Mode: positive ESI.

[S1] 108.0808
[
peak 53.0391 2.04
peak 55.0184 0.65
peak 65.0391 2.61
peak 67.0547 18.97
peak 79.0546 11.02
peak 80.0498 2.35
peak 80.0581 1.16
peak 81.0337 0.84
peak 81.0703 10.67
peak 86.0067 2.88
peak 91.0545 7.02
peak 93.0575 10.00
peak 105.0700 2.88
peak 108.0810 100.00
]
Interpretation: The ion is C7H10N+. (p = 1.00). tR 3.4 min.
Assigned peaks: 108.0810: C7H10N+ (precursor); 93.0575: C6H7N+•; 91.0545: C7H7+ loss of NH3; 81.0703: C6H9+ loss of HCN; 80.0498: C5H6N+ loss of C2H4; 79.0546: C6H7+ loss of CH3N; 67.0547: C5H7+ loss of C2H3N; 65.0391: C5H5+ loss of C2H5N; 53.0391: C4H5+ loss of C3H5N

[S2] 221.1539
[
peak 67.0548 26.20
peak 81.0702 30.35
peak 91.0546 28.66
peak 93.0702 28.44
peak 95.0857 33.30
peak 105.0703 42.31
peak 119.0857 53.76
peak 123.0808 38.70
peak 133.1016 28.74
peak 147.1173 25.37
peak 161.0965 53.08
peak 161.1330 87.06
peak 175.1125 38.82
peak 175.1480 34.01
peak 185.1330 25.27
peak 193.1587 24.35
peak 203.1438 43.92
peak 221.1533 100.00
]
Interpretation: The ion is C14H21O2+. (p = 1.00). tR 3.4 min.
Assigned peaks: 221.1533: C14H21O2+ (precursor); 203.1438: C14H19O+ loss of H2O; 193.1587: C13H21O+ loss of CO; 185.1330: C14H17+ loss of 2 H2O; 175.1480: C13H19+ loss of CH2O2; 175.1125: C12H15O+ loss of C2H6O; 161.1330: C12H17+ loss of C2H4O2; 161.0965: C11H13O+ loss of C3H8O; 147.1173: C11H15+ loss of C3H6O2; 133.1016: C10H13+ loss of C4H8O2; 123.0808: C8H11O+ loss of C6H10O; 119.0857: C9H11+ loss of C5H10O2; 105.0703: C8H9+ loss of C6H12O2; 95.0857: C7H11+ loss of C7H10O2; 93.0702: C7H9+ loss of C7H12O2; 91.0546: C7H7+ loss of C7H14O2; 81.0702: C6H9+ loss of C8H12O2; 67.0548: C5H7+ loss of C9H14O2

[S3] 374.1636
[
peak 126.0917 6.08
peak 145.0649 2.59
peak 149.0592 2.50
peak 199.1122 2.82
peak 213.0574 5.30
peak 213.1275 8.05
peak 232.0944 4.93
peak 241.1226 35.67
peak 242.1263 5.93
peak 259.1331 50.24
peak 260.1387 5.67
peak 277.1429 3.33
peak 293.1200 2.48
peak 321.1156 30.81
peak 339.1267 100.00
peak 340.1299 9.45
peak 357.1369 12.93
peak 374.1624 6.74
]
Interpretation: C17H28NO6S+; most likely C17H24O6S as [M+NH4]+. No structure assigned. (p = 0.97). tR 3.5 min.
Assigned peaks: 374.1624: C17H28NO6S+ (precursor); 357.1369: C17H25O6S+ loss of NH3; 339.1267: C17H23O5S+ loss of H2O + NH3; 321.1156: C17H21O4S+ loss of 2 H2O + NH3; 259.1331: C16H19O3+ loss of CH9NO3S; 241.1226: C16H17O2+ loss of CH11NO4S; 213.1275: C15H17O+ loss of C2H11NO5S; 213.0574: C10H13O3S+ loss of C7H15NO3

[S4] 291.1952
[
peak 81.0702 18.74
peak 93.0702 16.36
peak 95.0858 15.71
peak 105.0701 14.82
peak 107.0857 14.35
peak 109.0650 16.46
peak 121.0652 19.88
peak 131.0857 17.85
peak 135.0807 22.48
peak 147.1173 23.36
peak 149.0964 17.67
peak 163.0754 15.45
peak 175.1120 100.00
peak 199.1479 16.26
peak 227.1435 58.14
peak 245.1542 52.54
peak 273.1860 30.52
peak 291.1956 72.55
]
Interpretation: The ion is C18H27O3+. (p = 1.00). tR 3.5 min.
Assigned peaks: 291.1956: C18H27O3+ (precursor); 273.1860: C18H25O2+ loss of H2O; 245.1542: C16H21O2+ loss of C2H6O; 227.1435: C16H19O+ loss of C2H8O2; 199.1479: C15H19+ loss of C3H8O3; 175.1120: C12H15O+ loss of C6H12O2; 163.0754: C10H11O2+ loss of C8H16O; 149.0964: C10H13O+ loss of C8H14O2; 147.1173: C11H15+ loss of C7H12O3; 135.0807: C9H11O+ loss of C9H16O2; 131.0857: C10H11+ loss of C8H16O3; 121.0652: C8H9O+ loss of C10H18O2; 109.0650: C7H9O+ loss of C11H18O2; 107.0857: C8H11+ loss of C10H16O3; 105.0701: C8H9+ loss of C10H18O3; 95.0858: C7H11+ loss of C11H16O3; 93.0702: C7H9+ loss of C11H18O3; 81.0702: C6H9+

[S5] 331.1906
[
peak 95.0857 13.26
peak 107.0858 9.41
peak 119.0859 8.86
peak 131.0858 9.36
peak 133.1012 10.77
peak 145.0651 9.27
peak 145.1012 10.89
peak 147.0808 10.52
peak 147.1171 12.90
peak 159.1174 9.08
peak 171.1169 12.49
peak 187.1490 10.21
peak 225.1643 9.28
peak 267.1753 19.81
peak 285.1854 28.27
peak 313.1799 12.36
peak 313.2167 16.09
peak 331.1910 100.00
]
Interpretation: The ion is C20H27O4+. (p = 1.00). tR 3.5 min.
Assigned peaks: 331.1910: C20H27O4+ (precursor); 313.1799: C20H25O3+ loss of H2O; 285.1854: C19H25O2+ loss of CH2O2; 267.1753: C19H23O+ loss of CH2O2 + H2O; 225.1643: C17H21+ loss of C3H6O4; 187.1490: C14H19+ loss of C6H8O4; 171.1169: C13H15+ loss of C7H12O4; 159.1174: C12H15+ loss of C8H12O4; 147.1171: C11H15+ loss of C9H12O4; 147.0808: C10H11O+ loss of C10H16O3; 145.1012: C11H13+ loss of C9H14O4; 145.0651: C10H9O+ loss of C10H18O3; 133.1012: C10H13+ loss of C10H14O4; 131.0858: C10H11+; 119.0859: C9H11+; 107.0858: C8H11+; 95.0857: C7H11+

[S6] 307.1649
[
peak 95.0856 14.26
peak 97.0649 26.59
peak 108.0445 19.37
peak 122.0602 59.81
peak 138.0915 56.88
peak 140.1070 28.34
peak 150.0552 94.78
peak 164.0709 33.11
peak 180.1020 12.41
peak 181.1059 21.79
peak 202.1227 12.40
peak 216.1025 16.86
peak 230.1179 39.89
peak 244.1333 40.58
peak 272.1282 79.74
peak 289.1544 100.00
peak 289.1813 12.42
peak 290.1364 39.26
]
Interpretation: The ion is C16H23N2O4+. (p = 0.98). tR 3.5 min.
Assigned peaks: 289.1544: C16H21N2O3+ loss of H2O; 272.1282: C16H18NO3+ loss of H2O + NH3; 244.1333: C15H18NO2+ loss of CH5NO2; 230.1179: C14H16NO2+ loss of C2H7NO2; 216.1025: C13H14NO2+ loss of C3H9NO2; 202.1227: C13H16NO+ loss of C3H7NO3; 180.1020: C10H14NO2+ loss of C6H9NO2; 164.0709: C9H10NO2+ loss of C7H13NO2; 150.0552: C8H8NO2+ loss of C8H15NO2; 140.1070: C8H14NO+ loss of C8H9NO3; 138.0915: C8H12NO+ loss of C8H11NO3; 122.0602: C7H8NO+ loss of C9H15NO3; 108.0445: C6H6NO+ loss of C10H17NO3; 97.0649: C6H9O+; 95.0856: C7H11+

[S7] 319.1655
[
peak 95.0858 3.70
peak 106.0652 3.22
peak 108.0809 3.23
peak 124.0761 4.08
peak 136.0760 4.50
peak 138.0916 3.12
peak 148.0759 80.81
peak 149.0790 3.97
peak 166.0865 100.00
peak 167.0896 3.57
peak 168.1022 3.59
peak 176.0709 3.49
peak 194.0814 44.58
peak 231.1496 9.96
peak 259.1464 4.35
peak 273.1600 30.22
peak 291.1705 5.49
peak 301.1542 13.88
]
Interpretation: C17H23N2O4+; most likely C17H22N2O4 as [M+H]+. No structure assigned. (p = 0.95). tR 3.5 min.
Assigned peaks: 301.1542: C17H21N2O3+ loss of H2O; 291.1705: C16H23N2O3+ loss of CO; 273.1600: C16H21N2O2+ loss of CH2O2; 231.1496: C14H19N2O+ loss of C3H4O3; 194.0814: C10H12NO3+ loss of C7H11NO; 166.0865: C9H12NO2+ loss of C8H11NO2; 148.0759: C9H10NO+ loss of C8H13NO3; 136.0760: C8H10NO+ loss of C9H13NO3; 124.0761: C7H10NO+ loss of C10H13NO3

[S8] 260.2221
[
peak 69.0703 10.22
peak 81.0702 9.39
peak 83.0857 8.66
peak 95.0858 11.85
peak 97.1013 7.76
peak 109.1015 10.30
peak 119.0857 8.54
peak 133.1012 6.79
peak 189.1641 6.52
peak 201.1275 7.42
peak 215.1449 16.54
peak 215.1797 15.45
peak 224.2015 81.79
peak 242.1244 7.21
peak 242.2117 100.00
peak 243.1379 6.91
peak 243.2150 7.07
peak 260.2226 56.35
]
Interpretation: C14H30NO3+; most likely C14H29NO3 as [M+H]+. No structure assigned. Class: Fatty Acyls. (p = 0.97). tR 3.6 min.
Assigned peaks: 260.2226: C14H30NO3+ (precursor); 242.2117: C14H28NO2+ loss of H2O; 224.2015: C14H26NO+ loss of 2 H2O; 189.1641: C14H21+ loss of H9NO3; 133.1012: C10H13+ loss of C4H17NO3; 119.0857: C9H11+ loss of C5H19NO3; 109.1015: C8H13+ loss of C6H17NO3; 97.1013: C7H13+ loss of C7H17NO3; 95.0858: C7H11+ loss of C7H19NO3; 83.0857: C6H11+ loss of C8H19NO3; 81.0702: C6H9+ loss of C8H21NO3; 69.0703: C5H9+ loss of C9H21NO3

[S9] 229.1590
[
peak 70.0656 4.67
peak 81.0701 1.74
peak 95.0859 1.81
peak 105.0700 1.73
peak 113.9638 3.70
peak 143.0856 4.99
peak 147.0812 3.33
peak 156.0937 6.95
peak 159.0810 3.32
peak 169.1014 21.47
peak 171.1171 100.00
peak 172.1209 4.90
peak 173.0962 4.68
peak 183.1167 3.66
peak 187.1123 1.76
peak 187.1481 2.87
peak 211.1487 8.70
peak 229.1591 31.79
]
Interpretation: The ion is C16H21O+. (p = 1.00). tR 3.6 min.
Assigned peaks: 229.1591: C16H21O+ (precursor); 211.1487: C16H19+ loss of H2O; 173.0962: C12H13O+ loss of C4H8; 171.1171: C13H15+ loss of C3H6O; 169.1014: C13H13+ loss of C3H8O; 143.0856: C11H11+ loss of C5H10O

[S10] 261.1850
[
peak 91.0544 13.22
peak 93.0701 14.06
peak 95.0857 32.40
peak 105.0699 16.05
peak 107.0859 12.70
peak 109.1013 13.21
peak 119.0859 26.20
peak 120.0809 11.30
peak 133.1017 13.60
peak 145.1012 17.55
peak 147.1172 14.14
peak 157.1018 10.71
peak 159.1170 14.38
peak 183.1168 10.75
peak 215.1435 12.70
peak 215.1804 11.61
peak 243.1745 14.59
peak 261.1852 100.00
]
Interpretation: Ion C17H25O2+; neutral C17H24O2, RDBE 6; structure open. tR 3.6 min.
Assigned peaks: 261.1852: C17H25O2+ (precursor); 243.1745: C17H23O+ loss of H2O; 215.1804: C16H23+ loss of CH2O2; 215.1435: C15H19O+ loss of C2H6O; 183.1168: C14H15+ loss of C3H10O2; 159.1170: C12H15+ loss of C5H10O2; 157.1018: C12H13+ loss of C5H12O2; 147.1172: C11H15+ loss of C6H10O2; 145.1012: C11H13+ loss of C6H12O2; 133.1017: C10H13+ loss of C7H12O2; 119.0859: C9H11+ loss of C8H14O2; 109.1013: C8H13+ loss of C9H12O2; 107.0859: C8H11+ loss of C9H14O2; 105.0699: C8H9+ loss of C9H16O2; 95.0857: C7H11+ loss of C10H14O2; 93.0701: C7H9+ loss of C10H16O2; 91.0544: C7H7+ loss of C10H18O2

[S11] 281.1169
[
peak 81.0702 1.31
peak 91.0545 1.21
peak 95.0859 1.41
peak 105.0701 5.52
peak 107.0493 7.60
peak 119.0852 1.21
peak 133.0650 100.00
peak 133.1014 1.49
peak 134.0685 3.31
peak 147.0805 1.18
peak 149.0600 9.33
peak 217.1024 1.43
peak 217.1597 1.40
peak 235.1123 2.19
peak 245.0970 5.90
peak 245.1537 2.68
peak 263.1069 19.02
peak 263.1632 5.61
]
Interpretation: The ion is C18H17O3+. Class: Furanoid lignans. (p = 0.98). tR 3.6 min.
Assigned peaks: 263.1069: C18H15O2+ loss of H2O; 245.0970: C18H13O+ loss of 2 H2O; 149.0600: C9H9O2+ loss of C9H8O; 133.0650: C9H9O+ loss of C9H8O2; 107.0493: C7H7O+ loss of C11H10O2; 105.0701: C8H9+ loss of C10H8O3
Structure candidates for C18H18O4 [M+H-H2O]+, most likely first: 30% Enterolactone, O=C1OCC(Cc2cccc(O)c2)C1Cc1cccc(O)c1; 70% none of these

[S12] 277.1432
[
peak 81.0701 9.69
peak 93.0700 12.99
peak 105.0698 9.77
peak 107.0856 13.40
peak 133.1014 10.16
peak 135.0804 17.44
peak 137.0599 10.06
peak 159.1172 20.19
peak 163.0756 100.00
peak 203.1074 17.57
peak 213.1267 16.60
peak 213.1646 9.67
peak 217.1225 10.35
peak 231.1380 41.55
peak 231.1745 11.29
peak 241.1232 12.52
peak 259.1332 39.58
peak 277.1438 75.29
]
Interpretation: The ion is C16H21O4+. (p = 1.00). tR 3.6 min.
Assigned peaks: 277.1438: C16H21O4+ (precursor); 259.1332: C16H19O3+ loss of H2O; 241.1232: C16H17O2+ loss of 2 H2O; 231.1380: C15H19O2+ loss of CH2O2; 217.1225: C14H17O2+ loss of C2H4O2; 203.1074: C13H15O2+ loss of C3H6O2; 163.0756: C10H11O2+ loss of C6H10O2; 159.1172: C12H15+ loss of C4H6O4; 137.0599: C8H9O2+ loss of C8H12O2; 135.0804: C9H11O+ loss of C7H10O3; 133.1014: C10H13+ loss of C6H8O4; 107.0856: C8H11+ loss of C8H10O4; 105.0698: C8H9+ loss of C8H12O4; 93.0700: C7H9+ loss of C9H12O4; 81.0701: C6H9+ loss of C10H12O4
Structure candidates, most likely first: 36% CC(=CCC1=C(C)C(=O)C(C)=C(C)C1=O)CCC(=O)O as [M+H]+; 12% CC1=C(C)C(=O)C(CCC2(C)CCC(=O)O2)=C(C)C1=O as [M+H]+; 7% Tocopheronic acid, CC1=C(C)C(=O)C(CCC(C)(O)CCC(=O)O)=C(C)C1=O as [M+H-H2O]+; 45% none of these

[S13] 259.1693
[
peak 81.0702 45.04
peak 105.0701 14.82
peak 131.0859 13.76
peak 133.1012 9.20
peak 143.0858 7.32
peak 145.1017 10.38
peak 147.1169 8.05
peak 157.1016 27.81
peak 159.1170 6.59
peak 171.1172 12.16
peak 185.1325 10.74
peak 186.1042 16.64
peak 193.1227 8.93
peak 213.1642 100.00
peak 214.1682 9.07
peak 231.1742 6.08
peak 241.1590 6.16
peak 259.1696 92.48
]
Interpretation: The ion is C17H23O2+. (p = 1.00). tR 3.6 min.
Assigned peaks: 259.1696: C17H23O2+ (precursor); 241.1590: C17H21O+ loss of H2O; 231.1742: C16H23O+ loss of CO; 213.1642: C16H21+ loss of CH2O2; 193.1227: C12H17O2+ loss of C5H6; 186.1042: C13H14O+•; 185.1325: C14H17+ loss of C3H6O2; 171.1172: C13H15+ loss of C4H8O2; 159.1170: C12H15+ loss of C5H8O2; 157.1016: C12H13+ loss of C5H10O2; 147.1169: C11H15+ loss of C6H8O2; 145.1017: C11H13+ loss of C6H10O2; 143.0858: C11H11+ loss of C6H12O2; 133.1012: C10H13+ loss of C7H10O2; 131.0859: C10H11+ loss of C7H12O2; 105.0701: C8H9+ loss of C9H14O2; 81.0702: C6H9+ loss of C11H14O2
Structure candidates for C17H22O2 [M+H]+, most likely first: 14% CC1(C(=O)O)CCCC2(C)c3ccccc3CCC12; 86% none of these

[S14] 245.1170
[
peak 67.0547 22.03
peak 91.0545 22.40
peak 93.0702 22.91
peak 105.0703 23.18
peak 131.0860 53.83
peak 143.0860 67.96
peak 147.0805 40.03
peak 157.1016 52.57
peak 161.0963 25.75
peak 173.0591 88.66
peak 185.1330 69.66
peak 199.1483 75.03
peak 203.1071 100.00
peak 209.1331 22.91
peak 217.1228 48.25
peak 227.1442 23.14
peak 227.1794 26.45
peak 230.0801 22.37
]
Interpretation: The ion is C15H17O3+. (p = 0.99). tR 3.7 min.
Assigned peaks: 217.1228: C14H17O2+ loss of CO; 203.1071: C13H15O2+ loss of C2H2O; 173.0591: C11H9O2+ loss of C4H8O; 161.0963: C11H13O+ loss of C4H4O2; 157.1016: C12H13+ loss of C3H4O3; 147.0805: C10H11O+ loss of C5H6O2; 143.0860: C11H11+ loss of C4H6O3; 131.0860: C10H11+ loss of C5H6O3; 105.0703: C8H9+ loss of C7H8O3; 93.0702: C7H9+ loss of C8H8O3; 91.0545: C7H7+ loss of C8H10O3; 67.0547: C5H7+ loss of C10H10O3

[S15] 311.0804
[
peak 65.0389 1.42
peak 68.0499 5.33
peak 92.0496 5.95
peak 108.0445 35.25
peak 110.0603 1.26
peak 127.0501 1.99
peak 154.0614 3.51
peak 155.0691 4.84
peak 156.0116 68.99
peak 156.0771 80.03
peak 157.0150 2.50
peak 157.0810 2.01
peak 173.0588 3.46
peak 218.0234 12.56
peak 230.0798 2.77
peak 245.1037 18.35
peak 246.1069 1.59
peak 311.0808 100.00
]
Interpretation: Level 2: Sulfadimethoxine | C12H14N4O4S | [M+H]+ | COc1cc(NS(=O)(=O)c2ccc(N)cc2)nc(OC)n1 Ambiguous: Sulfadoxine (COc1ncnc(NS(=O)(=O)c2ccc(N)cc2)c1OC) fits too. Class: Benzene and substituted derivatives. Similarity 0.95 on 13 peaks. tR 3.7 min.
Assigned peaks: 311.0808: C12H15N4O4S+ (precursor); 245.1037: C12H13N4O2+ loss of H2O2S; 218.0234: C6H8N3O4S+ loss of C6H7N; 156.0771: C6H10N3O2+ loss of C6H5NO2S; 156.0116: C6H6NO2S+ loss of C6H9N3O2; 154.0614: C6H8N3O2+ loss of C6H7NO2S; 127.0501: C5H7N2O2+ loss of C7H8N2O2S; 110.0603: C6H8NO+; 108.0445: C6H6NO+; 92.0496: C6H6N+; 65.0389: C5H5+

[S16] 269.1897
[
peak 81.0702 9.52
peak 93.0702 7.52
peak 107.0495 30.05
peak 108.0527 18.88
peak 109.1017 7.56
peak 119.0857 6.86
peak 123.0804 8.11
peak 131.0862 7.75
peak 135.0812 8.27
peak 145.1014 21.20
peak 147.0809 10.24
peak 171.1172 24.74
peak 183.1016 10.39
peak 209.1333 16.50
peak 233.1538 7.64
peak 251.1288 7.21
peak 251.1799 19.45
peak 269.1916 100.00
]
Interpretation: Tentative composition C19H25O+. (p = 0.80). tR 3.7 min.
Assigned peaks: 269.1916: C19H25O+ (precursor); 251.1799: C19H23+ loss of H2O; 209.1333: C16H17+ loss of C3H8O; 171.1172: C13H15+ loss of C6H10O; 147.0809: C10H11O+ loss of C9H14; 145.1014: C11H13+ loss of C8H12O; 135.0812: C9H11O+ loss of C10H14; 131.0862: C10H11+ loss of C9H14O; 123.0804: C8H11O+ loss of C11H14; 119.0857: C9H11+ loss of C10H14O; 109.1017: C8H13+ loss of C11H12O; 107.0495: C7H7O+ loss of C12H18; 93.0702: C7H9+ loss of C12H16O; 81.0702: C6H9+ loss of C13H16O

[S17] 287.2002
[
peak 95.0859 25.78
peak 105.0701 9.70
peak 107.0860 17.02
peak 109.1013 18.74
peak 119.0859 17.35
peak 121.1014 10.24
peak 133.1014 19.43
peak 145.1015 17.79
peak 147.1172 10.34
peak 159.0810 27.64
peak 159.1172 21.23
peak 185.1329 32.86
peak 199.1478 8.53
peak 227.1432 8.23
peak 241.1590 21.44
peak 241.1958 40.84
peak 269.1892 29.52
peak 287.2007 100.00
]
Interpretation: The ion is C19H27O2+. (p = 1.00). tR 3.7 min.
Assigned peaks: 287.2007: C19H27O2+ (precursor); 241.1958: C18H25+ loss of CH2O2; 241.1590: C17H21O+ loss of C2H6O; 227.1432: C16H19O+ loss of C3H8O; 199.1478: C15H19+ loss of C4H8O2; 185.1329: C14H17+ loss of C5H10O2; 159.1172: C12H15+ loss of C7H12O2; 159.0810: C11H11O+ loss of C8H16O; 147.1172: C11H15+ loss of C8H12O2; 145.1015: C11H13+ loss of C8H14O2; 133.1014: C10H13+ loss of C9H14O2; 121.1014: C9H13+ loss of C10H14O2; 119.0859: C9H11+ loss of C10H16O2; 109.1013: C8H13+ loss of C11H14O2; 107.0860: C8H11+ loss of C11H16O2; 105.0701: C8H9+ loss of C11H18O2; 95.0859: C7H11+ loss of C12H16O2

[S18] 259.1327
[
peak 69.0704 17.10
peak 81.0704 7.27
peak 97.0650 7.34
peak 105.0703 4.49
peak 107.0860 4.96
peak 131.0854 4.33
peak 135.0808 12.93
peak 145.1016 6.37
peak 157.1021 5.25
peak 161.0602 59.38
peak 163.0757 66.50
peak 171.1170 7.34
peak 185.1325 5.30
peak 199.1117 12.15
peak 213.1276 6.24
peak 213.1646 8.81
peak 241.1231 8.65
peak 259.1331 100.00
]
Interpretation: The ion is C16H19O3+. (p = 1.00). tR 3.7 min.
Assigned peaks: 259.1331: C16H19O3+ (precursor); 241.1231: C16H17O2+ loss of H2O; 213.1276: C15H17O+ loss of CH2O2; 199.1117: C14H15O+ loss of C2H4O2; 185.1325: C14H17+ loss of C2H2O3; 171.1170: C13H15+ loss of C3H4O3; 163.0757: C10H11O2+ loss of C6H8O; 161.0602: C10H9O2+ loss of C6H10O; 157.1021: C12H13+ loss of C4H6O3; 145.1016: C11H13+ loss of C5H6O3; 135.0808: C9H11O+ loss of C7H8O2; 131.0854: C10H11+ loss of C6H8O3; 107.0860: C8H11+ loss of C8H8O3; 105.0703: C8H9+ loss of C8H10O3; 97.0650: C6H9O+ loss of C10H10O2; 81.0704: C6H9+ loss of C10H10O3; 69.0704: C5H9+ loss of C11H10O3

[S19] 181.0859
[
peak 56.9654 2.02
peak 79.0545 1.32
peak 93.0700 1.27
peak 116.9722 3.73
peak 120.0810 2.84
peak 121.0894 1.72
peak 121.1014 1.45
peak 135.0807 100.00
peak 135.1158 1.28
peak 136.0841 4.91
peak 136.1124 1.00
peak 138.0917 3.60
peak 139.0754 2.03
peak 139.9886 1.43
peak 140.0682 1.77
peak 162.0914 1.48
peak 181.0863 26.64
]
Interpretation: C10H13O3+; most likely C10H12O3 as [M+H]+. No structure assigned. (p = 0.94). tR 3.8 min.
Assigned peaks: 181.0863: C10H13O3+ (precursor); 135.0807: C9H11O+ loss of CH2O2

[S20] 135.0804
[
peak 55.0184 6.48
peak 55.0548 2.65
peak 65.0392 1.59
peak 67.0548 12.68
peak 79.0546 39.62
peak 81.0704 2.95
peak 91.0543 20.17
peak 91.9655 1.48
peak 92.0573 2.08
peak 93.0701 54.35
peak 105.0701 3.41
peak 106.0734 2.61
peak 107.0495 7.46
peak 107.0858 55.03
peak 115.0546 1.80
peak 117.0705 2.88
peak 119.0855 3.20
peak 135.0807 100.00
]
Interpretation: The ion is C9H11O+. (p = 1.00) Co-elutes with S19, which gives this ion as a fragment: possibly formed in the source. tR 3.8 min.
Assigned peaks: 135.0807: C9H11O+ (precursor); 117.0705: C9H9+ loss of H2O; 107.0858: C8H11+ loss of CO; 107.0495: C7H7O+ loss of C2H4; 105.0701: C8H9+ loss of CH2O; 93.0701: C7H9+ loss of C2H2O; 91.0543: C7H7+ loss of C2H4O; 81.0704: C6H9+ loss of C3H2O; 79.0546: C6H7+ loss of C3H4O; 67.0548: C5H7+ loss of C4H4O; 55.0548: C4H7+ loss of C5H4O; 55.0184: C3H3O+ loss of C6H8

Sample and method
Sample origin: Rattus norvegicus
Acquired on: Q Exactive
Study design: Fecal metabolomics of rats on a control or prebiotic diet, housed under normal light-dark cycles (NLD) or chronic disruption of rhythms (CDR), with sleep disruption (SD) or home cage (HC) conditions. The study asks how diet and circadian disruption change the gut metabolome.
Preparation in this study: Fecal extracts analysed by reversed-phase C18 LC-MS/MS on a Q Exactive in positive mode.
Material: feces
Treatment: prebiotic diet
Setting: chronic disruption of rhythms
Data set: ONR Primary - Rat - fecal
Keywords: ONR, Stool, metabolomics, sleep, GNPS
